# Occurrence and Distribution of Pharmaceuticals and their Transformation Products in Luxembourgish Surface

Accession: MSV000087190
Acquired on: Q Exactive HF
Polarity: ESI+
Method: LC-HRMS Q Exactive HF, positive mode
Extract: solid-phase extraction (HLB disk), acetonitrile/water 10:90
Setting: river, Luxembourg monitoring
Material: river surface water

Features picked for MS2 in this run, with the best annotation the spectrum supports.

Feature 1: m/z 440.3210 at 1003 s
m_z=57.0337 height=38 id=C3H5O+
m_z=59.0493 height=45 id=C3H7O+
m_z=69.0700 height=8 id=C5H9+
m_z=73.0284 height=10 id=C3H5O2+
m_z=81.0699 height=12 id=C6H9+
m_z=85.0648 height=100 id=C5H9O+
m_z=87.0441 height=65 id=C4H7O2+
m_z=87.0805 height=28 id=C5H11O+
m_z=89.0598 height=36 id=C4H9O2+
m_z=99.0805 height=11 id=C6H11O+
m_z=101.0597 height=31 id=C5H9O2+
m_z=103.0754 height=18 id=C5H11O2+
m_z=115.0754 height=9 id=C6H11O2+
m_z=117.0910 height=8 id=C6H13O2+
m_z=129.0910 height=75 id=C7H13O2+
m_z=131.0703 height=5 id=C6H11O3+
m_z=131.1067 height=14 id=C7H15O2+
m_z=133.0859 height=8 id=C6H13O3+
m_z=143.1067 height=50 id=C8H15O2+
m_z=147.1016 height=11 id=C7H15O3+
m_z=173.1175 height=10 id=C9H17O3+
m_z=187.1330 height=18 id=C10H19O3+
C21H46NO8+; most likely C21H42O8 as [M+NH4]+. No structure assigned. Class: Organooxygen compounds. (p = 0.94)

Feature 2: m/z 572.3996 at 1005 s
m_z=55.0545 height=4 id=C4H7+
m_z=57.0337 height=6 id=C3H5O+
m_z=59.0493 height=20 id=C3H7O+
m_z=67.0543 height=4 id=C5H7+
m_z=69.0699 height=4 id=C5H9+
m_z=73.0284 height=6 id=C3H5O2+
m_z=73.0648 height=8 id=C4H9O+
m_z=81.0699 height=5 id=C6H9+
m_z=85.0648 height=100 id=C5H9O+
m_z=87.0441 height=97 id=C4H7O2+
m_z=87.0805 height=15 id=C5H11O+
m_z=89.0597 height=53 id=C4H9O2+
m_z=101.0598 height=9 id=C5H9O2+
m_z=103.0753 height=10 id=C5H11O2+
m_z=117.0911 height=6 id=C6H13O2+
m_z=129.0910 height=84 id=C7H13O2+
m_z=131.1066 height=10 id=C7H15O2+
m_z=133.0859 height=20 id=C6H13O3+
m_z=143.1067 height=9 id=C8H15O2+
m_z=147.1013 height=7 id=C7H15O3+
m_z=173.1173 height=19 id=C9H17O3+
m_z=187.1331 height=7 id=C10H19O3+
C27H58NO11+; most likely C27H54O11 as [M+NH4]+. No structure assigned. Class: Organooxygen compounds. (p = 0.97)

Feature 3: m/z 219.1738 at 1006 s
m_z=94.0652 height=2
m_z=95.0491 height=2 id=C6H7O+
m_z=95.0857 height=1 id=C7H11+
m_z=107.0856 height=1 id=C8H11+
m_z=119.0857 height=1 id=C9H11+
m_z=121.1014 height=1 id=C9H13+ (loss of C6H10O)
m_z=133.1012 height=2 id=C10H13+ (loss of C5H10O)
m_z=137.0712 height=1
m_z=141.0006 height=3
m_z=145.1013 height=2 id=C11H13+ (loss of C4H10O)
m_z=147.1170 height=1 id=C11H15+ (loss of C4H8O)
m_z=159.1169 height=3 id=C12H15+ (loss of C3H8O)
m_z=161.1326 height=1 id=C12H17+ (loss of C3H6O)
m_z=173.1326 height=3 id=C13H17+ (loss of C2H6O)
m_z=177.1279 height=1 id=C12H17O+ (loss of C3H6)
m_z=191.1433 height=1 id=C13H19O+ (loss of C2H4)
m_z=201.0912 height=2
m_z=201.1275 height=3
m_z=201.1639 height=3 id=C15H21+ (loss of H2O)
m_z=203.1429 height=5 id=C14H19O+ (loss of CH4)
m_z=208.7630 height=1
m_z=219.1742 height=100 id=C15H23O+ (precursor)
Composition C15H23O+; not identified further. (p = 0.99)

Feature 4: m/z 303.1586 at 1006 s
m_z=257.1531 height=4 id=C17H21O2+ (loss of CH2O2)
m_z=285.1482 height=73 id=C18H21O3+ (loss of H2O)
m_z=285.1841 height=3
m_z=303.1588 height=100 id=C18H23O4+ (precursor)
C18H23O4+; most likely C18H22O4 as [M+H]+. No structure assigned. (p = 0.75).
Ranked candidates for C18H22O4 [M+H]+: 0.05 CC1(C)CCCC2(C)c3cc(O)c(C(=O)O)cc3C(=O)CC12 (in silico); 0.05 Compound3 from S.guyanensis, CC1(C)C(=O)CCC2(C)c3cc(O)c(C(=O)O)cc3CCC12; 0.04 CC1=C2C=C3CCC4C(C)(C)OC(=O)C4(C)C3CC2OC1=O; 0.03 CC1=CC2c3c(cc(C)c(C(=O)O)c3O)OC(C)(C)C2CC1; 0.83 other

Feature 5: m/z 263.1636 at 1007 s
m_z=81.0698 height=3
m_z=107.0855 height=2 id=C8H11+
m_z=119.0854 height=3 id=C9H11+
m_z=133.1012 height=3 id=C10H13+
m_z=135.0804 height=2
m_z=147.0805 height=8 id=C10H11O+
m_z=157.1012 height=3 id=C12H13+
m_z=159.1169 height=5 id=C12H15+
m_z=161.0963 height=6 id=C11H13O+
m_z=175.1481 height=2 id=C13H19+ (loss of C3H4O3)
m_z=179.1066 height=3 id=C11H15O2+ (loss of C5H8O)
m_z=185.1325 height=5 id=C14H17+ (loss of C2H6O3)
m_z=189.0911 height=7 id=C12H13O2+ (loss of C4H10O)
m_z=189.1275 height=2 id=C13H17O+ (loss of C3H6O2)
m_z=203.1430 height=11 id=C14H19O+ (loss of C2H4O2)
m_z=207.1015 height=9 id=C12H15O3+ (loss of C4H8)
m_z=217.1587 height=3 id=C15H21O+ (loss of CH2O2)
m_z=221.1536 height=2 id=C14H21O2+ (loss of C2H2O)
m_z=227.1429 height=3 id=C16H19O+ (loss of 2 H2O)
m_z=245.1534 height=10 id=C16H21O2+ (loss of H2O)
m_z=246.1489 height=2
m_z=263.1638 height=100 id=C16H23O3+ (precursor)
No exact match. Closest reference: Terrecyclic Acid, C=C1C(=O)CC2C3CCC(C(=O)O)C12CC3(C)C ([M+H]+ 249.1485), shifted by +14.0157 (+CH2). Formula C16H22O3, [M+H]+. The link is tentative.
